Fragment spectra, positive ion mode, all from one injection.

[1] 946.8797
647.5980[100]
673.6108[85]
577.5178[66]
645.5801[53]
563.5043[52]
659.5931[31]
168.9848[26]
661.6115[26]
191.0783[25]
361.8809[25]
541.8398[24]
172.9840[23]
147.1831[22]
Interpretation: Peaks explained: 673.6108 C44H81O4+, 647.5980 C42H79O4+, 645.5801 C42H77O4+, 577.5178 C37H69O4+. The ion is C60H116NO6+. Likely class: Glycerolipids. Retention 13.3 min. Energy setting: 23.

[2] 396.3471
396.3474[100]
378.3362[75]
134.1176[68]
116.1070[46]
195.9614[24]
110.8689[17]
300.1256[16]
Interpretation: Fragment formulas: 378.3362 C24H44NO2+, 134.1176 C6H16NO2+. The ion is C24H46NO3+. Likely class: Fatty Acyls. Retention 27.0 min. Energy setting: 23.

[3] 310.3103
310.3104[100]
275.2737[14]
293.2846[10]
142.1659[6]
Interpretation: Fragment formulas: 293.2846 C20H37O+, 275.2737 C20H35+. The ion is C20H40NO+. Retention 27.2 min. Energy setting: 23.

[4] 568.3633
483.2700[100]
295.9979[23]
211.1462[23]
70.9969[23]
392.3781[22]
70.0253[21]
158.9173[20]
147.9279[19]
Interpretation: No confident match or formula. Retention 20.1 min. Energy setting: 23.

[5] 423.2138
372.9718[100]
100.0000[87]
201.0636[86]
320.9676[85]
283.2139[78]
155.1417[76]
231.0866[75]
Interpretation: No annotation. Retention 16.6 min. Energy setting: 23.

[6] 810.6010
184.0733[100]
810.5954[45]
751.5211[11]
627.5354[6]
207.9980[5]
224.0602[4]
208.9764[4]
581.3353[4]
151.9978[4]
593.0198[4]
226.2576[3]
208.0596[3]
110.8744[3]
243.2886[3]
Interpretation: Main product ions: 627.5354 C41H71O4+, 184.0733 C5H15NO4P+. Fragments are those of a phosphatidylcholine. Mass fits PC 38:4, C46H84NO8P, as [M+H]+. Retention 22.4 min. Energy setting: 23.

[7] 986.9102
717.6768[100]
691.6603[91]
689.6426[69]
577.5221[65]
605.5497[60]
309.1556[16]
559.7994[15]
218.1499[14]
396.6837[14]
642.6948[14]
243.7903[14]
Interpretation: Main product ions: 717.6768 C47H89O4+, 691.6603 C45H87O4+, 689.6426 C45H85O4+, 605.5497 C39H73O4+. Tentative composition C63H120NO6+. Retention 14.2 min. Energy setting: 23.

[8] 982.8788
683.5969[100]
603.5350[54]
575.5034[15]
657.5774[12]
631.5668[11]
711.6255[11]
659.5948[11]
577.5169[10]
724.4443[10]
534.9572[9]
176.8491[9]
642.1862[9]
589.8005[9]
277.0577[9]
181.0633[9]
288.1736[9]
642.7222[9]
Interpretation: Fragments: 683.5969 C45H79O4+, 603.5350 C39H71O4+, 575.5034 C37H67O4+. Ion C63H116NO6+, likely [M+NH4]+ of C63H112O6; structure open. Likely class: Glycerolipids. Retention 13.1 min. Energy setting: 23.

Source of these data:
Sample origin: Homo sapiens
MS platform: Thermo Orbitrap Exploris 240
Sample: material: cultured fibroblast cells; time: 24 hours post infection; treatment: mock infection; strain: HFF-hTERT fibroblasts; sample source: Primary human fibroblast cells (HFF); infection status: Uninfected
Project: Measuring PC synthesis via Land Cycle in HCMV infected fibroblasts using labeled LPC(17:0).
